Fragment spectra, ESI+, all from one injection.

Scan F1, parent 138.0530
TALL, >33% at m/z 51.023 [C4H3+ loss of C3H5NO2] / 52.031 / 53.039 [C4H5+ loss of C3H3NO2] / 55.934 / 65.039 [C5H5+ loss of C2H3NO2] / 78.033 [C5H4N+ loss of C2H4O2] / 79.040 / 92.049 [C6H6N+ loss of CH2O2] / 93.056.
MEDIUM, 8-33% at m/z 54.041 / 56.048 [C3H6N+ loss of C4H2O2] / 56.932 / 57.935 / 60.984 / 66.035 [C4H4N+ loss of C3H4O2] / 66.937 / 80.045 / 81.936 / 94.066 [C6H8N+ loss of CO2] / 95.059 / 125.014.
SHORT, <8% at m/z 122.940.
Identity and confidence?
Composition C7H8NO2+; not identified further. Likely class: Pyridines and derivatives. Eluted at 0.0 min.

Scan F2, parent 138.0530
TALL, >33% at m/z 51.023 [C4H3+ loss of C3H5NO2] / 52.031 / 53.038 [C4H5+ loss of C3H3NO2] / 55.934 / 60.987 / 65.038 [C5H5+ loss of C2H3NO2] / 66.044 / 77.040 [C6H5+ loss of CH3NO2] / 78.035 [C5H4N+ loss of C2H4O2] / 80.049 [C5H6N+ loss of C2H2O2] / 92.052.
MEDIUM, 8-33% at m/z 56.964 / 67.041 / 67.056 / 67.935 / 68.060 / 72.935 / 79.043 / 82.938 / 93.057 / 94.064 [C6H8N+ loss of CO2] / 96.936.
What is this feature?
Composition C7H8NO2+; not identified further. Likely class: Pyridines and derivatives. Eluted at 0.1 min.

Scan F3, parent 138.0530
TALL, >33% at m/z 51.024 [C4H3+ loss of C3H5NO2] / 52.031 / 55.933 / 60.987 / 65.039 [C5H5+ loss of C2H3NO2] / 67.053 [C5H7+ loss of C2HNO2] / 78.032 / 79.041 / 92.048 [C6H6N+ loss of CH2O2] / 94.064 [C6H8N+ loss of CO2].
MEDIUM, 8-33% at m/z 53.039 [C4H5+ loss of C3H3NO2] / 55.018 [C3H3O+ loss of C4H5NO] / 57.935 / 66.044 / 67.043 / 76.016 / 77.038 [C6H5+ loss of CH3NO2] / 81.043 / 93.060.
SHORT, <8% at m/z 52.952 / 81.936 / 90.977.
What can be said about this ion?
Composition C7H8NO2+; not identified further. Likely class: Pyridines and derivatives. Eluted at 0.1 min.

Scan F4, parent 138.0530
TALL, >33% at m/z 51.024 [C4H3+ loss of C3H5NO2] / 55.934 / 65.040 [C5H5+ loss of C2H3NO2] / 66.044 / 67.041 / 78.035 [C5H4N+ loss of C2H4O2] / 79.043 / 92.050 [C6H6N+ loss of CH2O2] / 94.066 [C6H8N+ loss of CO2] / 95.067.
MEDIUM, 8-33% at m/z 52.032 / 53.003 [C3HO+ loss of C4H7NO] / 53.039 [C4H5+ loss of C3H3NO2] / 55.016 [C3H3O+ loss of C4H5NO] / 77.041 / 81.046 / 90.985.
SHORT, <8% at m/z 56.935 / 56.964 / 58.997 / 80.044 / 93.057.
What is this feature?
Composition C7H8NO2+; not identified further. Likely class: Pyridines and derivatives. Eluted at 0.1 min.

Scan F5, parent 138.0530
TALL, >33% at m/z 51.023 [C4H3+ loss of C3H5NO2] / 52.031 / 53.040 [C4H5+ loss of C3H3NO2] / 55.933 / 60.984 / 65.037 [C5H5+ loss of C2H3NO2] / 79.041.
MEDIUM, 8-33% at m/z 51.941 / 66.038 / 67.053 [C5H7+ loss of C2HNO2] / 78.034 [C5H4N+ loss of C2H4O2] / 81.939 / 92.050 [C6H6N+ loss of CH2O2] / 94.064 [C6H8N+ loss of CO2] / 107.068 / 120.950.
SHORT, <8% at m/z 60.953 / 106.946.
Identity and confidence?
Composition C7H8NO2+; not identified further. Likely class: Pyridines and derivatives. Eluted at 0.1 min.

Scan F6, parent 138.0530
TALL, >33% at m/z 51.022 [C4H3+ loss of C3H5NO2] / 52.031 / 53.039 [C4H5+ loss of C3H3NO2] / 60.985 / 65.038 [C5H5+ loss of C2H3NO2] / 66.044 / 79.042 / 80.049 [C5H6N+ loss of C2H2O2] / 92.049 [C6H6N+ loss of CH2O2] / 93.056.
MEDIUM, 8-33% at m/z 55.935 / 56.942 / 58.958 / 59.954 / 67.039 / 67.054 [C5H7+ loss of C2HNO2] / 72.937 / 76.962 / 78.033 [C5H4N+ loss of C2H4O2] / 81.937 / 88.015.
SHORT, <8% at m/z 62.983.
Which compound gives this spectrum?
Composition C7H8NO2+; not identified further. Likely class: Pyridines and derivatives. Eluted at 0.2 min.

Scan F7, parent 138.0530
TALL, >33% at m/z 52.029 / 53.040 [C4H5+ loss of C3H3NO2] / 55.933 / 60.986 / 65.039 [C5H5+ loss of C2H3NO2] / 78.033 [C5H4N+ loss of C2H4O2] / 79.042.
MEDIUM, 8-33% at m/z 50.015 / 51.022 [C4H3+ loss of C3H5NO2] / 66.033 [C4H4N+ loss of C3H4O2] / 66.046 / 80.050 [C5H6N+ loss of C2H2O2] / 81.051 / 81.937 / 92.048 [C6H6N+ loss of CH2O2] / 93.055 / 94.064 [C6H8N+ loss of CO2] / 103.949.
SHORT, <8% at m/z 56.966 / 71.990.
What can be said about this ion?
Composition C7H8NO2+; not identified further. Likely class: Pyridines and derivatives. Eluted at 0.2 min.

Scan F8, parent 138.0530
TALL, >33% at m/z 51.023 [C4H3+ loss of C3H5NO2] / 53.038 [C4H5+ loss of C3H3NO2] / 55.935 / 65.039 [C5H5+ loss of C2H3NO2] / 79.041 / 80.050 [C5H6N+ loss of C2H2O2] / 93.059 / 94.065 [C6H8N+ loss of CO2].
MEDIUM, 8-33% at m/z 52.031 / 53.025 / 53.068 / 55.018 [C3H3O+ loss of C4H5NO] / 60.987 / 61.951 / 66.046 / 67.055 [C5H7+ loss of C2HNO2] / 75.956 / 78.034 [C5H4N+ loss of C2H4O2] / 81.936 / 92.051 [C6H6N+ loss of CH2O2] / 94.985 / 108.040.
Which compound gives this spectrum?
Composition C7H8NO2+; not identified further. Likely class: Pyridines and derivatives. Eluted at 0.2 min.

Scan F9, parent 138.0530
TALL, >33% at m/z 51.022 [C4H3+ loss of C3H5NO2] / 52.031 / 55.934 / 60.986 / 65.039 [C5H5+ loss of C2H3NO2] / 67.054 [C5H7+ loss of C2HNO2] / 78.033 [C5H4N+ loss of C2H4O2] / 81.938 / 92.048 [C6H6N+ loss of CH2O2] / 93.058 / 94.065 [C6H8N+ loss of CO2].
MEDIUM, 8-33% at m/z 53.039 [C4H5+ loss of C3H3NO2] / 54.035 / 56.936 / 64.019 [C4H2N+ loss of C3H6O2] / 67.045 / 79.054 [C6H7+ loss of CHNO2] / 80.048 / 83.936 / 112.080 / 119.968 / 138.054 [precursor].
Best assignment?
Composition C7H8NO2+; not identified further. Likely class: Pyridines and derivatives. Eluted at 0.2 min.

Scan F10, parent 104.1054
TALL, >33% at m/z 58.065 [C3H8N+ loss of C2H6O].
MEDIUM, 8-33% at m/z 56.049 [C3H6N+ loss of C2H8O] / 60.088.
SHORT, <8% at m/z 59.067.
What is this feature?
Composition C5H14NO+; not identified further. Likely class: Organonitrogen compounds. Eluted at 0.3 min.

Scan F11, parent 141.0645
TALL, >33% at m/z 54.033 [C3H4N+ loss of C3H5NO2] / 56.049 [C3H6N+ loss of C3H3NO2].
MEDIUM, 8-33% at m/z 55.043 / 58.062 / 68.047 / 81.044 [C4H5N2+ loss of C2H4O2] / 82.050 / 83.053 / 95.059 [C5H7N2+ loss of CH2O2] / 100.002.
SHORT, <8% at m/z 57.053.
Best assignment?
Ion C6H9N2O2+, likely [M+H]+ of C6H8N2O2; structure open. Eluted at 0.3 min.
Structure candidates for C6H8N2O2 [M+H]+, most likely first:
  15% 1,3-dimethyluracil, Cn1ccc(=O)n(C)c1=O
  85% something else

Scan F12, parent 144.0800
TALL, >33% at m/z 77.026 / 89.025 / 90.033 [C6H4N+ loss of C4H6] / 91.041 / 115.041 / 117.044.
MEDIUM, 8-33% at m/z 51.012 / 65.026 / 92.043 / 101.024 / 116.046 / 142.050.
SHORT, <8% at m/z 52.017 / 63.010 / 67.028 / 75.009 / 78.031 / 102.033 [C7H4N+ loss of C3H6] / 126.032 / 127.039 / 128.036 / 141.044.
Identity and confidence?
Best ion formula, uncertain: C10H10N+. Eluted at 0.8 min.

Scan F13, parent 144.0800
TALL, >33% at m/z 77.027 / 89.026 / 90.033 [C6H4N+ loss of C4H6] / 91.041 / 115.040 / 116.044 / 117.044.
MEDIUM, 8-33% at m/z 51.013 / 63.011 / 65.027 / 101.026 / 118.048 / 128.038.
SHORT, <8% at m/z 78.033 / 92.045 / 102.034 [C7H4N+ loss of C3H6] / 103.037 / 104.038 / 127.041 / 129.040 / 141.042 / 142.049.
Best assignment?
Best ion formula, uncertain: C10H10N+. Eluted at 0.8 min.

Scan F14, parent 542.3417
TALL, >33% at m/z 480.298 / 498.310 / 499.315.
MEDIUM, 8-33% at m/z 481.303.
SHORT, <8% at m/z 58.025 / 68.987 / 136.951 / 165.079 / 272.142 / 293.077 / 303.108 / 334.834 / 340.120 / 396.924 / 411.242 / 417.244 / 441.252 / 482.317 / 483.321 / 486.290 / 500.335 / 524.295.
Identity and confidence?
No confident match or formula. Eluted at 3.4 min.

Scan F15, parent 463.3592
TALL, >33% at m/z 57.034 [C3H5O+] / 57.071 [C4H9+] / 69.034 [C4H5O+] / 71.087 [C5H11+] / 73.030 [C3H5O2+] / 75.045 [C3H7O2+] / 97.029 [C5H5O2+].
MEDIUM, 8-33% at m/z 55.019 [C3H3O+] / 58.073 / 59.048 [C3H7O+] / 69.069 [C5H9+] / 85.101 [C6H13+] / 87.047 / 129.054 [C6H9O3+].
SHORT, <8% at m/z 68.013 / 98.030 / 103.040 [C4H7O3+] / 113.096 [C7H13O+] / 115.041 / 120.081 / 153.056 [C8H9O3+] / 357.119.
Identity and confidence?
Ion C25H51O7+, likely [M+H]+ of C25H50O7; structure open. Eluted at 3.5 min.
Structure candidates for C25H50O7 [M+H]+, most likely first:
  20% sacrotride A, CCCCCCC(C)CCCCCCCCCOCC(O)COC1C(O)C(O)C(O)C1O
  9% CC(C)CCCCCCCCCCCCCCOCC(O)COC1C(O)C(O)C(O)C1O
  3% CCCCCCCCCCCCCCCCCOCC(O)COC1C(O)C(O)C(O)C1O (in silico)
  68% something else

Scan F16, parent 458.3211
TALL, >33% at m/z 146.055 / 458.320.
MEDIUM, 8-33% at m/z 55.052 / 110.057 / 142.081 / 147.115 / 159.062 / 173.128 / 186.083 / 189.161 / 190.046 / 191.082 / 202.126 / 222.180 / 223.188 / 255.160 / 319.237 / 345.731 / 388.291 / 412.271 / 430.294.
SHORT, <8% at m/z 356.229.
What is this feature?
No confident match or formula. Eluted at 3.9 min.

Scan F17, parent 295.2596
TALL, >33% at m/z 55.054 [C4H7+] / 67.054 [C5H7+] / 69.068 [C5H9+] / 81.070 [C6H9+] / 95.086 [C7H11+] / 105.070 [C8H9+].
MEDIUM, 8-33% at m/z 57.071 [C4H9+] / 71.085 [C5H11+] / 79.054 [C6H7+] / 83.086 [C6H11+] / 91.055 [C7H7+] / 94.072 / 100.963 / 107.083 / 109.101 [C8H13+] / 111.082 / 127.099.
SHORT, <8% at m/z 71.048 [C4H7O+] / 86.110 / 119.081 / 122.101 / 155.062.
Best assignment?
Composition C19H35O2+; not identified further. Likely class: Fatty Acyls. Eluted at 3.9 min.

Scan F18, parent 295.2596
TALL, >33% at m/z 55.054 [C4H7+] / 57.069 [C4H9+] / 67.054 [C5H7+] / 69.069 [C5H9+] / 79.051 / 95.086 [C7H11+].
MEDIUM, 8-33% at m/z 57.033 [C3H5O+] / 69.033 [C4H5O+] / 71.085 [C5H11+] / 81.069 [C6H9+] / 82.074 / 83.083 / 91.053 [C7H7+] / 97.101 [C7H13+] / 107.089 / 109.062 / 109.098 / 119.085 [C9H11+] / 137.094 / 143.086 / 147.088 / 154.072.
What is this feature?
Composition C19H35O2+; not identified further. Likely class: Fatty Acyls. Eluted at 4.0 min.

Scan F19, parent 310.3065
TALL, >33% at m/z 57.070 [C4H9+].
MEDIUM, 8-33% at m/z 55.054 [C4H7+] / 93.068 [C7H9+] / 95.083.
SHORT, <8% at m/z 55.016 / 56.058 / 67.056 / 69.068 [C5H9+] / 71.085 / 74.098 / 81.069 / 83.085 [C6H11+] / 86.061 [C4H8NO+] / 91.051 / 96.081 [C6H10N+] / 97.064 [C6H9O+] / 98.097 / 130.066 / 132.127 / 142.122 / 215.070 / 224.075.
What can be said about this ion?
Composition C20H40NO+; not identified further. Eluted at 4.2 min.

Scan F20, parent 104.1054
TALL, >33% at m/z 58.065 [C3H8N+ loss of C2H6O].
MEDIUM, 8-33% at m/z 51.021 / 77.038.
SHORT, <8% at m/z 53.946.
Which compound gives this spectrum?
Composition C5H14NO+; not identified further. Likely class: Organonitrogen compounds. Eluted at 5.6 min.

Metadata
Organism listed for the study: Marine sponges, algae and tunicates
Study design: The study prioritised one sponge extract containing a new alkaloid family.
Sample metadata: method: UPLC-QTOF MS/MS, Agilent 6545; material: marine sponge n-BuOH extract; extract: n-BuOH partition of EtOH extract
Dataset: Marine Specimens Lab
